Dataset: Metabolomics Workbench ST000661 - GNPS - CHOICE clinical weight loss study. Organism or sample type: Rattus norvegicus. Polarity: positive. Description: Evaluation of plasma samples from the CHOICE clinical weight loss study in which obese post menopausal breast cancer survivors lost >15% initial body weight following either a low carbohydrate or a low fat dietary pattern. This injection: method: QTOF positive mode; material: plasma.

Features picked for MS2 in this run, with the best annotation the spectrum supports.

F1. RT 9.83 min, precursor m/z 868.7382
(868.739 | 100.00) C55H98NO6+ (precursor)
(573.488 | 25.66) C37H65O4+
(571.472 | 17.60) C37H63O4+
(597.487 | 15.91) C39H65O4+
(851.712 | 14.07) C55H95O6+ (NH3 lost)
(575.502 | 4.67) C37H67O4+
(599.504 | 4.06) C39H67O4+
(595.470 | 2.62) C39H63O4+
(261.221 | 2.02) C18H29O+
(547.472 | 2.02) C35H63O4+
Identity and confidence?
[M+NH4]+ of TG 52:6, C55H94O6 (rule-based lipid annotation). Only the total of carbons and double bonds is known.

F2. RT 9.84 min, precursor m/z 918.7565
(918.755 | 100.00) C59H100NO6+ (precursor)
(597.488 | 44.17) C39H65O4+
(623.505 | 22.90) C41H67O4+
(901.729 | 16.76) C59H97O6+ (NH3 lost)
(621.489 | 12.46) C41H65O4+
(337.274 | 6.94) C21H37O3+
(599.504 | 3.97) C39H67O4+
(287.237 | 3.12) C20H31O+
(269.226 | 2.47) C20H29+
(573.485 | 2.27) C37H65O4+
What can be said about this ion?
Level 3: TG 56:9 | C59H96O6 | [M+NH4]+. Sum composition; the individual chains are not resolved.

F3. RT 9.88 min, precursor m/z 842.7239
(842.723 | 100.00) C53H96NO6+ (precursor)
(575.503 | 51.42) C37H67O4+
(569.455 | 14.89) C37H61O4+
(545.457 | 10.27) C35H61O4+
(521.453 | 7.54) C33H61O4+
(825.693 | 6.81) C53H93O6+ (NH3 lost)
(233.190 | 2.16) C16H25O+
(313.275 | 1.66)
(543.442 | 1.38)
(807.682 | 1.34)
What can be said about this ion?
Lipid: TG 50:5 (C53H92O6, [M+NH4]+).

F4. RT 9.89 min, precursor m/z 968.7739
(968.771 | 100.00) C63H102NO6+ (precursor)
(647.504 | 53.86) C43H67O4+
(951.745 | 10.55) C63H99O6+ (NH3 lost)
(361.275 | 8.56) C23H37O3+
(203.179 | 4.89) C15H23+
(623.503 | 4.64) C41H67O4+
(269.226 | 4.42) C20H29+
(287.237 | 4.04) C20H31O+
(649.518 | 1.99)
(965.702 | 1.96)
Annotation?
triacylglycerol; TG 60:12; C63H98O6; [M+NH4]+.

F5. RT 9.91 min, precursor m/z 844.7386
(844.739 | 100.00) C53H98NO6+ (precursor)
(547.472 | 74.07) C35H63O4+
(599.504 | 42.68) C39H67O4+
(827.713 | 21.15) C53H95O6+ (NH3 lost)
(573.487 | 11.73) C37H65O4+
(545.456 | 10.29) C35H61O4+
(601.519 | 9.23) C39H69O4+
(263.237 | 2.36)
(549.487 | 2.03)
(809.701 | 1.89)
Best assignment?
[M+NH4]+ of TG 50:4, C53H94O6 (rule-based lipid annotation).

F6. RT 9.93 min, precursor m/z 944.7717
(623.504 | 100.00) C41H67O4+
(944.772 | 93.16) C61H102NO6+ (precursor)
(927.746 | 36.52) C61H99O6+ (NH3 lost)
(647.504 | 26.22) C43H67O4+
(337.275 | 24.32) C21H37O3+
(287.237 | 12.27) C20H31O+
(269.227 | 11.41) C20H29+
(203.179 | 10.70) C15H23+
(625.519 | 6.88) C41H69O4+
(599.504 | 6.73) C39H67O4+
Identity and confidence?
triacylglycerol; TG 58:10; C61H98O6; [M+NH4]+. Sum composition; the individual chains are not resolved.

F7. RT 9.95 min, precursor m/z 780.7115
(780.708 | 100.00) C48H94NO6+ (precursor)
(507.438 | 30.76) C32H59O4+
(521.453 | 22.91)
(481.427 | 17.37) C30H57O4+
(535.468 | 14.50)
(563.501 | 11.72) C36H67O4+
(509.460 | 11.44) C32H61O4+
(745.617 | 8.58)
(523.474 | 7.82) C33H63O4+
(537.487 | 6.94) C34H65O4+
Which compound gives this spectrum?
Lipid: TG 45:1 (C48H90O6, [M+NH4]+). Only the total of carbons and double bonds is known.

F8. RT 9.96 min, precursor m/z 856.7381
(856.737 | 100.00) C54H98NO6+ (precursor)
(561.489 | 16.11) C36H65O4+
(535.469 | 12.66) C34H63O4+
(839.714 | 9.65) C54H95O6+ (NH3 lost)
(597.487 | 9.37) C39H65O4+
(559.472 | 7.97) C36H63O4+
(583.465 | 3.62)
(599.505 | 3.13) C39H67O4+
(557.453 | 2.10)
(287.237 | 1.80) C20H31O+
Annotation?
triacylglycerol; TG 51:5; C54H94O6; [M+NH4]+. Sum composition; the individual chains are not resolved.

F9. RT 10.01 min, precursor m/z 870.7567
(870.755 | 100.00) C55H100NO6+ (precursor)
(573.488 | 85.01) C37H65O4+
(599.503 | 56.74) C39H67O4+
(853.729 | 43.87) C55H97O6+ (NH3 lost)
(575.503 | 37.40) C37H67O4+
(597.488 | 31.69) C39H65O4+
(571.472 | 10.64) C37H63O4+
(601.519 | 9.18) C39H69O4+
(835.718 | 5.24) C55H95O5+ (H2O + NH3 lost)
(867.987 | 3.87)
Identity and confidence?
[M+NH4]+ of TG 52:5, C55H96O6 (rule-based lipid annotation).

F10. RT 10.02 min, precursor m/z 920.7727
(920.771 | 100.00) C59H102NO6+ (precursor)
(599.503 | 86.82) C39H67O4+
(623.504 | 50.68) C41H67O4+
(903.744 | 39.82) C59H99O6+ (NH3 lost)
(337.274 | 12.46) C21H37O3+
(625.519 | 11.91) C41H69O4+
(601.518 | 9.61) C39H69O4+
(287.237 | 8.76) C20H31O+
(621.487 | 7.14) C41H65O4+
(269.227 | 6.32) C20H29+
Annotation?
triacylglycerol; TG 56:8; C59H98O6; [M+NH4]+.

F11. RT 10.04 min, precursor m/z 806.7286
(806.729 | 100.00) C50H96NO6+ (precursor)
(509.459 | 21.67) C32H61O4+
(547.466 | 16.26)
(535.479 | 13.35)
(184.073 | 11.25)
(533.458 | 11.11) C34H61O4+
(561.483 | 9.58)
(507.440 | 8.62) C32H59O4+
(537.497 | 7.40)
(577.522 | 6.79) C37H69O4+
What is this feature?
triacylglycerol; TG 47:2; C50H92O6; [M+NH4]+.

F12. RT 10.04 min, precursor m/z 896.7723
(599.504 | 100.00) C39H67O4+
(896.771 | 75.98) C57H102NO6+ (precursor)
(879.745 | 64.84) C57H99O6+ (NH3 lost)
(601.517 | 13.16) C39H69O4+
(597.488 | 11.93) C39H65O4+
(861.734 | 6.10) C57H97O5+ (H2O + NH3 lost)
(263.237 | 6.06) C18H31O+
(337.274 | 4.94) C21H37O3+
(893.918 | 4.72)
(600.544 | 3.88)
Best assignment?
Level 3: TG 54:6 | C57H98O6 | [M+NH4]+.

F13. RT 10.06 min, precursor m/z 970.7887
(970.787 | 100.00) C63H104NO6+ (precursor)
(649.520 | 35.50) C43H69O4+
(623.504 | 32.79) C41H67O4+
(953.761 | 11.49) C63H101O6+ (NH3 lost)
(673.519 | 7.26) C45H69O4+
(625.520 | 7.17) C41H69O4+
(337.274 | 6.00) C21H37O3+
(967.704 | 2.15)
(203.179 | 2.13) C15H23+
(269.226 | 2.05) C20H29+
What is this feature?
triacylglycerol; TG 60:11; C63H100O6; [M+NH4]+. Only the total of carbons and double bonds is known.

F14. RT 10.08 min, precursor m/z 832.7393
(832.739 | 100.00) C52H98NO6+ (precursor)
(575.501 | 18.31) C37H67O4+
(559.470 | 17.25) C36H63O4+
(537.489 | 15.44) C34H65O4+
(535.473 | 13.44) C34H63O4+
(573.490 | 12.71) C37H65O4+
(815.709 | 5.50) C52H95O6+ (NH3 lost)
(773.512 | 3.80)
(799.685 | 3.48)
(533.461 | 3.05)
Annotation?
triacylglycerol; TG 49:3; C52H94O6; [M+NH4]+.

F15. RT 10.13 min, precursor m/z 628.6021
(628.603 | 100.00) C42H78NO2+ (precursor)
(264.269 | 29.35) C18H34N+
(262.252 | 19.41) C18H32N+
(610.591 | 11.15) C42H76NO+ (H2O lost)
(282.280 | 5.52) C18H36NO+
(340.293 | 5.05)
(280.266 | 3.13)
(626.602 | 2.40)
(252.266 | 1.73)
(339.305 | 1.51) C25H39+
Annotation?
Lipid: Cer 42:3;O2 (C42H79NO3, [M+H-H2O]+).

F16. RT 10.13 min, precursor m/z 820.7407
(820.741 | 100.00) C51H98NO6+ (precursor)
(547.473 | 73.58) C35H63O4+
(523.473 | 73.34) C33H63O4+
(575.504 | 65.04) C37H67O4+
(521.457 | 12.15) C33H61O4+
(603.536 | 8.24) C39H71O4+
(549.487 | 7.78) C35H65O4+
(519.441 | 5.51) C33H59O4+
(577.519 | 4.53) C37H69O4+
(263.237 | 2.75)
What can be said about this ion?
Level 3: TG 48:2 | C51H94O6 | [M+NH4]+.

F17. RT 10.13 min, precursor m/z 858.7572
(858.757 | 100.00) C54H100NO6+ (precursor)
(561.487 | 22.66) C36H65O4+
(563.502 | 18.32) C36H67O4+
(599.503 | 16.65) C39H67O4+
(841.727 | 10.54) C54H97O6+ (NH3 lost)
(537.489 | 8.06) C34H65O4+
(559.471 | 6.91) C36H63O4+
(585.489 | 5.37) C38H65O4+
(601.518 | 4.46) C39H69O4+
(575.501 | 4.20) C37H67O4+
Identity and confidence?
Level 3: TG 51:4 | C54H96O6 | [M+NH4]+.

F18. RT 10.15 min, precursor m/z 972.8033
(972.802 | 100.00) C63H106NO6+ (precursor)
(651.535 | 35.38) C43H71O4+
(955.776 | 13.04) C63H103O6+ (NH3 lost)
(623.504 | 11.69) C41H67O4+
(675.535 | 8.88) C45H71O4+
(625.518 | 3.82) C41H69O4+
(337.274 | 3.10) C21H37O3+
(287.237 | 2.06) C20H31O+
(203.179 | 1.84) C15H23+
(269.226 | 1.64) C20H29+
Annotation?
Lipid: TG 60:10 (C63H102O6, [M+NH4]+). Sum composition; the individual chains are not resolved.

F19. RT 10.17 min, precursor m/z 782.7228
(782.725 | 100.00) C48H96NO6+ (precursor)
(509.455 | 57.61) C32H61O4+
(184.073 | 42.49)
(537.489 | 40.03) C34H65O4+
(523.475 | 35.20) C33H63O4+
(495.445 | 11.28)
(565.518 | 8.74) C36H69O4+
(551.504 | 8.60) C35H67O4+
(537.531 | 4.89)
(481.422 | 4.19)
Best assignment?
Level 3: TG 45:0 | C48H92O6 | [M+NH4]+. Only the total of carbons and double bonds is known.

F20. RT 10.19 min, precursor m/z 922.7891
(601.519 | 100.00) C39H69O4+
(922.787 | 85.06) C59H104NO6+ (precursor)
(905.761 | 38.21) C59H101O6+ (NH3 lost)
(623.504 | 37.82) C41H67O4+
(625.519 | 37.70) C41H69O4+
(287.237 | 10.05) C20H31O+
(339.289 | 9.12) C21H39O3+
(337.274 | 8.29) C21H37O3+
(649.520 | 7.65) C43H69O4+
(575.503 | 7.18) C37H67O4+
What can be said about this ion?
[M+NH4]+ of TG 56:7, C59H100O6 (rule-based lipid annotation).

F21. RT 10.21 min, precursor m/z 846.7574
(846.756 | 100.00) C53H100NO6+ (precursor)
(573.488 | 46.22) C37H65O4+
(551.503 | 27.76) C35H67O4+
(549.488 | 19.78) C35H65O4+
(575.502 | 18.73) C37H67O4+
(547.473 | 11.10) C35H63O4+
(601.518 | 7.31) C39H69O4+
(829.729 | 6.62) C53H97O6+ (NH3 lost)
(577.519 | 4.97) C37H69O4+
(313.272 | 3.06)
Identity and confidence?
triacylglycerol; TG 50:3; C53H96O6; [M+NH4]+. Only the total of carbons and double bonds is known.

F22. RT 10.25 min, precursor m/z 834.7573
(834.756 | 100.00) C52H100NO6+ (precursor)
(537.488 | 51.03) C34H65O4+
(561.488 | 47.41) C36H65O4+
(575.504 | 45.56) C37H67O4+
(535.470 | 7.08) C34H63O4+
(547.471 | 4.32) C35H63O4+
(589.519 | 3.96) C38H69O4+
(563.505 | 3.27) C36H67O4+
(577.520 | 2.55) C37H69O4+
(549.487 | 1.75)
Identity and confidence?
Level 3: TG 49:2 | C52H96O6 | [M+NH4]+. Only the total of carbons and double bonds is known.

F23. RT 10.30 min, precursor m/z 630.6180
(630.619 | 100.00) C42H80NO2+ (precursor)
(264.268 | 34.84) C18H34N+
(262.253 | 10.15) C18H32N+
(612.609 | 9.19) C42H78NO+ (H2O lost)
(282.278 | 5.12) C18H36NO+
(252.269 | 2.98) C17H34N+
(600.608 | 2.70) C41H78NO+ (CH2O lost)
(280.265 | 1.66) C18H34NO+
(250.253 | 0.83)
(628.622 | 0.78)
Which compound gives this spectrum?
Lipid: Cer 18:1;O2/24:1 (C42H81NO3, [M+H-H2O]+). Double-bond positions are not determined.

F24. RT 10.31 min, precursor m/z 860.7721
(860.771 | 100.00) C54H102NO6+ (precursor)
(563.504 | 42.53) C36H67O4+
(601.520 | 34.94) C39H69O4+
(561.488 | 34.20) C36H65O4+
(587.503 | 15.08) C38H67O4+
(575.504 | 13.81) C37H67O4+
(843.744 | 7.46) C54H99O6+ (NH3 lost)
(573.487 | 3.02) C37H65O4+
(603.533 | 2.81) C39H71O4+
(589.519 | 2.36) C38H69O4+
What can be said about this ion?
Level 3: TG 51:3 | C54H98O6 | [M+NH4]+. Sum composition; the individual chains are not resolved.

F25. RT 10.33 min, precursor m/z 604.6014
(604.603 | 100.00) C40H78NO2+ (precursor)
(264.269 | 49.10) C18H34N+
(586.591 | 10.24) C40H76NO+ (H2O lost)
(282.280 | 8.11) C18H36NO+
(252.269 | 5.08) C17H34N+
(236.237 | 4.25) C16H30N+
(574.600 | 2.53)
(250.256 | 1.61)
(121.100 | 1.48)
(574.629 | 1.46)
Best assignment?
Lipid: Cer 18:1;O2/22:0 (C40H79NO3, [M+H-H2O]+). Double-bond positions are not determined.

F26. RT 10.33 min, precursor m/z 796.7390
(796.740 | 100.00) C49H98NO6+ (precursor)
(523.472 | 84.77) C33H63O4+
(551.506 | 40.82) C35H67O4+
(495.442 | 15.38) C31H59O4+
(579.537 | 8.26) C37H71O4+
(537.488 | 3.27)
Identity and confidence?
triacylglycerol; TG 46:0; C49H94O6; [M+NH4]+. Sum composition; the individual chains are not resolved.

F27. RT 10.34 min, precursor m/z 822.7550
(822.756 | 100.00) C51H100NO6+ (precursor)
(549.489 | 91.70) C35H65O4+
(523.473 | 60.21) C33H63O4+
(577.520 | 52.98) C37H69O4+
(551.505 | 24.17) C35H67O4+
(521.456 | 5.32) C33H61O4+
(605.550 | 3.88) C39H73O4+
Identity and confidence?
triacylglycerol; TG 48:1; C51H96O6; [M+NH4]+. Only the total of carbons and double bonds is known.

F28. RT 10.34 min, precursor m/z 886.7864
(886.787 | 100.00) C56H104NO6+ (precursor)
(589.519 | 57.13) C38H69O4+
(599.504 | 32.01) C39H67O4+
(869.760 | 15.48) C56H101O6+ (NH3 lost)
(587.501 | 8.06) C38H67O4+
(601.517 | 6.71) C39H69O4+
(591.533 | 3.07) C38H71O4+
(613.519 | 1.98)
(575.500 | 1.69)
(263.236 | 1.66)
Annotation?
[M+NH4]+ of TG 53:4, C56H100O6 (rule-based lipid annotation). Only the total of carbons and double bonds is known.

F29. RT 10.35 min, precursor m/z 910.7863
(910.786 | 100.00) C58H104NO6+ (precursor)
(563.503 | 13.81) C36H67O4+
(565.517 | 12.60) C36H69O4+
(589.520 | 6.63) C38H69O4+
(893.761 | 4.54) C58H101O6+ (NH3 lost)
(623.504 | 4.30) C41H67O4+
(637.516 | 2.88) C42H69O4+
(892.843 | 2.86)
(651.530 | 2.78)
(611.506 | 2.74) C40H67O4+
Which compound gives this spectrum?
triacylglycerol; TG 55:6; C58H100O6; [M+NH4]+.

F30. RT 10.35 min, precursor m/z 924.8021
(924.804 | 100.00) C59H106NO6+ (precursor)
(575.505 | 63.23) C37H67O4+
(651.536 | 61.28) C43H71O4+
(907.778 | 55.13) C59H103O6+ (NH3 lost)
(627.536 | 45.58) C41H71O4+
(603.536 | 25.02) C39H71O4+
(625.521 | 20.57) C41H69O4+
(577.517 | 9.59) C37H69O4+
(315.268 | 8.59) C22H35O+
(601.519 | 7.75) C39H69O4+
Best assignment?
[M+NH4]+ of TG 56:6, C59H102O6 (rule-based lipid annotation). Sum composition; the individual chains are not resolved.

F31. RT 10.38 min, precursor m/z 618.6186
(618.618 | 100.00) C41H80NO2+ (precursor)
(264.269 | 54.49) C18H34N+
(600.607 | 10.21) C41H78NO+ (H2O lost)
(282.279 | 8.50) C18H36NO+
(252.267 | 5.14) C17H34N+
(588.607 | 3.11) C40H78NO+ (CH2O lost)
(250.254 | 2.26) C17H32N+
(354.373 | 1.71)
Annotation?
Fragments are those of a ceramide. Mass fits Cer 18:1;O2/23:0, C41H81NO3, as [M+H-H2O]+. Double-bond positions are not determined.

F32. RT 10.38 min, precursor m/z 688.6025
(369.353 | 100.00) C27H45+
(688.607 | 26.05) C47H78NO2+ (precursor)
(367.333 | 20.69)
(147.117 | 5.03) C11H15+
(161.134 | 3.38)
(135.117 | 3.18)
(233.226 | 2.80)
(159.123 | 2.40)
(243.207 | 2.33)
Which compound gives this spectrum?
Lipid: CE 20:5 (C47H74O2, [M+NH4]+). The chain is known only by its carbons and double bonds.

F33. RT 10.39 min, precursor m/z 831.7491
(831.738 | 100.00) C53H99O6+ (precursor)
(575.501 | 29.83) C37H67O4+
(551.505 | 14.99) C35H67O4+
(813.736 | 6.48) C53H97O5+ (H2O lost)
(603.541 | 3.52)
(573.688 | 2.15)
(263.234 | 2.04)
(313.272 | 1.66) C19H37O3+
(184.071 | 1.46)
(565.409 | 1.42)
Best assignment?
Likely formula C53H98O6 ([M+H]+, ion C53H99O6+). Class: Glycerolipids. Estimated probability 0.94.

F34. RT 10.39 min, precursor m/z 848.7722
(575.504 | 100.00) C37H67O4+
(551.504 | 68.65) C35H67O4+
(848.771 | 55.13) C53H102NO6+ (precursor)
(549.488 | 11.40) C35H65O4+
(577.518 | 9.52) C37H69O4+
(603.535 | 5.86) C39H71O4+
(547.473 | 4.11) C35H63O4+
(263.237 | 3.53)
(831.745 | 2.55)
(313.274 | 2.40)
Best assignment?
Level 3: TG 50:2 | C53H98O6 | [M+NH4]+. Sum composition; the individual chains are not resolved.

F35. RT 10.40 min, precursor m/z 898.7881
(898.787 | 100.00) C57H104NO6+ (precursor)
(577.520 | 99.76) C37H69O4+
(625.520 | 30.22) C41H69O4+
(599.504 | 21.98) C39H67O4+
(881.761 | 19.25) C57H101O6+ (NH3 lost)
(551.504 | 9.64) C35H67O4+
(287.237 | 9.47) C20H31O+
(313.274 | 6.87) C19H37O3+
(575.502 | 6.29) C37H67O4+
(339.289 | 5.69) C21H39O3+
What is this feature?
Level 3: TG 54:5 | C57H100O6 | [M+NH4]+.

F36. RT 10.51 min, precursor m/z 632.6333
(632.635 | 100.00)
(264.269 | 64.31) C18H34N+
(614.624 | 14.15) C42H80NO+ (H2O lost)
(282.279 | 12.24) C18H36NO+
(252.269 | 7.31) C17H34N+
(602.625 | 3.65) C41H80NO+ (CH2O lost)
(368.389 | 2.68) C24H50NO+
(630.632 | 1.42)
Annotation?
The ion is C42H82NO2+. Estimated probability 1.00.

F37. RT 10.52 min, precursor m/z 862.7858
(862.789 | 100.00) C54H104NO6+ (precursor)
(565.520 | 35.08) C36H69O4+
(589.521 | 30.22) C38H69O4+
(575.505 | 28.86) C37H67O4+
(563.503 | 15.41) C36H67O4+
(603.534 | 15.03) C39H71O4+
(561.489 | 11.76) C36H65O4+
(577.520 | 5.34) C37H69O4+
(845.758 | 1.29)
(591.538 | 1.11)
What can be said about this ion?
[M+NH4]+ of TG 51:2, C54H100O6 (rule-based lipid annotation). Only the total of carbons and double bonds is known.

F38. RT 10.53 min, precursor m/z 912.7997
(912.802 | 100.00) C58H106NO6+ (precursor)
(565.521 | 16.15) C36H69O4+
(905.760 | 15.82)
(591.538 | 12.35) C38H71O4+
(625.519 | 5.96) C41H69O4+
(895.777 | 5.12) C58H103O6+ (NH3 lost)
(639.534 | 3.20) C42H71O4+
(613.521 | 2.88) C40H69O4+
(599.507 | 2.61) C39H67O4+
(615.535 | 2.28) C40H71O4+
What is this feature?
triacylglycerol; TG 55:5; C58H102O6; [M+NH4]+. Sum composition; the individual chains are not resolved.
